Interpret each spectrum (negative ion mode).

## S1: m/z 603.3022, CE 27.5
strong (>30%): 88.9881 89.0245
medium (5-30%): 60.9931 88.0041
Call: No confident match or formula.

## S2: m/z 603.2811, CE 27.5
strong (>30%): 59.0138 [C2H3O2-]
Call: The ion is C32H43O11-. Estimated probability 0.95.

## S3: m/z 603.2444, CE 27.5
strong (>30%): 59.0138 [C2H3O2-] 603.2437 [C31H39O12- precursor]
medium (5-30%): 485.2178 [C27H33O8-] 99.0451 [C5H7O2-] 571.2162 467.2065 215.1073 133.0661 [C9H9O-] 245.1181 [C15H17O3-] 135.0451 [C8H7O2-]
weak (<5%): 85.0295 [C4H5O2-] 527.2271 109.0659 [C7H9O-] 71.0139 [C3H3O2-] 83.0503 [C5H7O-] 441.1916 439.2130 [C26H31O6-] 517.2402 213.0920 [C14H13O2-]
Call: C31H39O12-; most likely C31H40O12 as [M-H]-. No structure assigned. Estimated probability 0.99.

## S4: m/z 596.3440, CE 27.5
strong (>30%): 61.9883
medium (5-30%): 59.0138 [C2H3O2-]
Call: The ion is C31H50NO10-. Estimated probability 0.93.

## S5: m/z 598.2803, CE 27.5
strong (>30%): 272.0887 143.0462 [C5H7N2O3-] 128.0354 [C5H6NO3-] 598.2773 [C28H44N3O9S- precursor] 254.0781
medium (5-30%): 74.0248 [C2H4NO2-] 99.0563 [C4H7N2O-] 59.0138 179.0462 [C8H7N2O3-] 210.0884 [C9H12N3O3-] 99.0454 85.0295 58.0297 [C2H4NO-] 86.0249 [C3H4NO2-] 580.2676 557.2779 121.0295 146.0457 [C5H8NO4-] 61.9882 135.0562 [C7H7N2O-] 555.2620 167.0824 [C8H11N2O2-]
weak (<5%): 82.0298 325.1836 153.0670 [C7H9N2O2-] 469.2356 [C26H33N2O6-] 87.0566 [C3H7N2O-] 109.0407 [C5H5N2O-]
Call: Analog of 14,15-LTC4 (LMFA03020031) (CCCCCC(O)C(C=CC=CC=CCC=CCCCC(=O)O)SCC(N=C(O)CCC(N)C(=O)O)C(O)=NCC(=O)O); mass difference -26.0157, -C2H2. That gives C28H45N3O9S ([M-H]-). Likely change: C2H2 fewer. The scaffold is a hypothesis.

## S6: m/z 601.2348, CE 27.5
strong (>30%): 265.0927 [C10H17O8-]
medium (5-30%): 59.0138 [C2H3O2-] 103.0401 [C4H7O3-] 85.0295 [C4H5O2-] 89.0245 [C3H5O3-] 71.0138 [C3H3O2-] 101.0244 [C4H5O3-]
weak (<5%): 113.0244 [C5H5O3-]
Call: The ion is C24H41O17-. Estimated probability 0.96.

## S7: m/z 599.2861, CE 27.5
strong (>30%): 525.2491 [C30H37O8-] 85.0295 [C4H5O2-]
medium (5-30%): 599.2864 [C33H43O10- precursor] 526.2523 99.0452 [C5H7O2-]
weak (<5%): 59.0138 [C2H3O2-]
Call: The ion is C33H43O10-. Estimated probability 0.98.

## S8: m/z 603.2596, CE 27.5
strong (>30%): 121.0296 [C7H5O2-] 603.2597 [C35H39O9- precursor] 561.2488
medium (5-30%): 59.0138 [C2H3O2-] 517.2595 [C32H37O6-]
weak (<5%): 562.2519 227.1080 [C15H15O2-] 543.2373
Call: C35H39O9-; most likely C35H40O9 as [M-H]-. No structure assigned. Class: Prenol lipids. Estimated probability 0.94.

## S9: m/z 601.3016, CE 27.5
strong (>30%): 601.3057 [C33H45O10- precursor] 101.0608 [C5H9O2-] 99.0452 [C5H7O2-] 59.0138 [C2H3O2-]
medium (5-30%): 171.1027 [C9H15O3-] 211.1339 [C12H19O3-] 541.2805 [C31H41O8-] 559.2903 85.0297 [C4H5O2-] 433.2604 [C25H37O6-] 147.0452 [C9H7O2-] 515.3043 [C30H43O7-] 413.2342 [C25H33O5-] 121.0295 [C7H5O2-] 61.9883
weak (<5%): 71.0138 [C3H3O2-] 145.0657 [C10H9O-] 569.2410 83.0502 [C5H7O-] 87.0450 [C4H7O2-] 457.2230 [C26H33O7-]
Call: The ion is C33H45O10-. Estimated probability 0.96.

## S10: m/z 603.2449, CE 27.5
strong (>30%): 59.0138 [C2H3O2-] 603.2443 [C31H39O12- precursor]
medium (5-30%): 485.2186 [C27H33O8-] 467.2075 [C27H31O7-] 559.2474 407.1859 517.2431 99.0453 [C5H7O2-] 571.2166 245.1181 [C15H17O3-]
weak (<5%): 439.2119 215.1077 [C14H15O2-] 135.0452 [C8H7O2-] 133.0659 [C9H9O-] 83.0503 [C5H7O-]
Call: C31H39O12-; most likely C31H40O12 as [M-H]-. No structure assigned. Estimated probability 0.99.

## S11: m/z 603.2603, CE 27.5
strong (>30%): 121.0296 [C7H5O2-] 603.2598 [C35H39O9- precursor] 59.0138 [C2H3O2-]
medium (5-30%): 61.9883 99.0452 [C5H7O2-] 101.0245 [C4H5O3-] 101.0609 [C5H9O2-]
weak (<5%): 543.2939
Call: The ion is C35H39O9-. Estimated probability 0.97.

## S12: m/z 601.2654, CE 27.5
strong (>30%): 601.2646 [C32H41O11- precursor] 87.0451 [C4H7O2-] 85.0295 [C4H5O2-]
medium (5-30%): 445.2229 401.2331 59.0138 [C2H3O2-] 487.2342 [C27H35O8-] 515.2670 [C29H39O8-] 557.2761 [C31H41O9-] 559.2523
weak (<5%): 99.0452 [C5H7O2-] 159.0813 [C11H11O-] 133.0659 [C9H9O-] 427.2142 [C25H31O6-] 187.1128 [C13H15O-] 497.2608 583.2521 471.2723 479.2429
Call: C32H41O11-; most likely C32H42O11 as [M-H]-. No structure assigned. Estimated probability 0.98.

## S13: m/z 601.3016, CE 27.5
strong (>30%): 99.0452 [C5H7O2-] 59.0138 [C2H3O2-] 601.3023 [C33H45O10- precursor]
medium (5-30%): 497.2908 [C30H41O6-] 415.2490 [C25H35O5-] 433.2600 [C25H37O6-]
weak (<5%): 515.3030 [C30H43O7-]
Call: C33H45O10-; most likely C33H46O10 as [M-H]-. No structure assigned. Estimated probability 0.98.

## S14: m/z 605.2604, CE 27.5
strong (>30%): 59.0138 [C2H3O2-] 501.2495 [C28H37O8-] 545.2386 441.2281 [C26H33O6-]
medium (5-30%): 485.2183 [C27H33O8-] 61.9883 397.2379 69.0346 [C4H5O-] 502.2505 85.0294 [C4H5O2-] 71.0137 [C3H3O2-] 87.0088 [C3H3O3-] 527.2281 546.2433
weak (<5%): 87.0451 [C4H7O2-] 381.2086 [C24H29O4-] 135.0818 [C9H11O-] 60.9929 [CHO3-]
Call: The ion is C31H41O12-. Estimated probability 1.00.

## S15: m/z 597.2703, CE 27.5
strong (>30%): 99.0452 [C5H7O2-]
medium (5-30%): 515.2283 59.0138 [C2H3O2-]
Call: C33H41O10-; most likely C33H42O10 as [M-H]-. No structure assigned. Estimated probability 0.91.

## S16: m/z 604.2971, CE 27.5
strong (>30%): 604.2973 [C28H46NO13- precursor]
medium (5-30%): 103.0402 [C4H7O3-] 83.0503 [C5H7O-] 85.0295 [C4H5O2-] 265.0925 59.0138 [C2H3O2-] 71.0138 [C3H3O2-] 143.1078 [C8H15O2-] 145.0508 [C6H9O4-] 185.1183 [C10H17O3-] 125.0609 [C7H9O2-] 57.0345 [C3H5O-] 71.0502 [C4H7O-]
weak (<5%): 188.0929 [C8H14NO4-] 356.2078 [C18H30NO6-] 81.0345 [C5H5O-] 101.0246 [C4H5O3-] 89.0245 [C3H5O3-] 338.1975 [C18H28NO5-] 169.0506 [C8H9O4-] 114.0922 [C6H12NO-] 141.0555 [C7H9O3-] 247.0821 [C10H15O7-] 113.0247 [C5H5O3-] 61.9883 131.0714 [C6H11O3-] 212.0914 113.0609 [C6H9O2-]
Call: Ion formula probably C28H46NO13-. Estimated probability 0.82.

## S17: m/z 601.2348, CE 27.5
strong (>30%): 265.0928 [C10H17O8-]
medium (5-30%): 59.0138 [C2H3O2-] 103.0402 [C4H7O3-] 89.0245 [C3H5O3-] 85.0295 [C4H5O2-] 101.0245 [C4H5O3-] 71.0138 [C3H3O2-]
weak (<5%): 119.0352 [C4H7O4-]
Call: The ion is C24H41O17-. Estimated probability 0.96.

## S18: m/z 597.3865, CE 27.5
strong (>30%): 597.3868 [C30H53N4O8- precursor] 83.0503 [C5H7O-]
medium (5-30%): 243.1711 [C12H23N2O3-] 469.3391 81.0346 [C5H5O-] 61.9883 225.1607 [C12H21N2O2-] 199.1815 [C11H23N2O-] 59.0138 [C2H3O2-] 353.2084 [C18H29N2O5-]
weak (<5%): 100.0767 [C5H10NO-] 88.9882 [C2HO4-] 96.9602 71.0138 [C3H3O2-] 579.3763 [C30H51N4O7-] 451.3285 [C23H47O8-] 265.0707 285.0766 85.0296 [C4H5O2-] 300.1002 [C15H14N3O4-] 331.1198 73.0294 [C3H5O2-] 101.0243 [C4H5O3-] 103.0400 [C4H7O3-] 269.1501
Call: The ion is C30H53N4O8-. Estimated probability 1.00.

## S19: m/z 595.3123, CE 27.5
strong (>30%): 59.0138 [C2H3O2-]
medium (5-30%): 61.9883 121.0295 [C7H5O2-] 493.2798 99.0452 [C5H7O2-] 535.2957 101.0244 [C4H5O3-] 85.0295 [C4H5O2-] 475.2719 71.0138 [C3H3O2-]
weak (<5%): 553.2438
Call: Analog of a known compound (C=C1C(OC2OC(CO)C(O)C(O)C2O)CC2C(C)(C)C(O)CCC2(C)C1CCC(C)=CCOC(=O)CC(=O)O); mass difference +26.0157, +C2H2. Ion C31H47O11-, neutral C31H48O11. The scaffold is a hypothesis.

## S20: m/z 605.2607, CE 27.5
strong (>30%): 545.2392 [C29H37O10-] 441.2282 [C26H33O6-] 59.0138 [C2H3O2-]
medium (5-30%): 561.3311 381.2069 [C24H29O4-] 483.2384 485.2186 [C27H33O8-] 423.2168 501.2485 337.2172 [C23H29O2-] 546.2419 85.0295 [C4H5O2-] 57.0346 [C3H5O-] 87.0451 [C4H7O2-] 442.2319 379.2285 [C25H31O3-] 71.0137 [C3H3O2-]
weak (<5%): 397.2389 [C25H33O4-] 99.0451 [C5H7O2-]
Call: The ion is C31H41O12-. Estimated probability 1.00.

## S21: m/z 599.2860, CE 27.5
strong (>30%): 599.2863 [C33H43O10- precursor] 99.0452 [C5H7O2-]
medium (5-30%): 557.2754 [C31H41O9-] 539.2656 [C31H39O8-] 59.0138 [C2H3O2-] 413.2335 [C25H33O5-]
weak (<5%): 457.2214 431.2437 [C25H35O6-] 558.2783 145.0659 [C10H9O-]
Call: The ion is C33H43O10-. Estimated probability 1.00.

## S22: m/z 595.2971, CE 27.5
strong (>30%): 551.3073 [C26H47O12-] 329.2331
medium (5-30%): 59.0138 [C2H3O2-] 73.0295 [C3H5O2-] 71.0138 [C3H3O2-] 101.0244 [C4H5O3-] 552.3110 61.9883 227.1648
weak (<5%): 75.0087 [C2H3O3-] 347.2452 [C18H35O6-]
Call: C27H47O14-; most likely C27H48O14 as [M-H]-. No structure assigned. Estimated probability 0.91.

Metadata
Organism listed for the study: Melia azedarach
Mass spectrometer: Q Exactive
Title: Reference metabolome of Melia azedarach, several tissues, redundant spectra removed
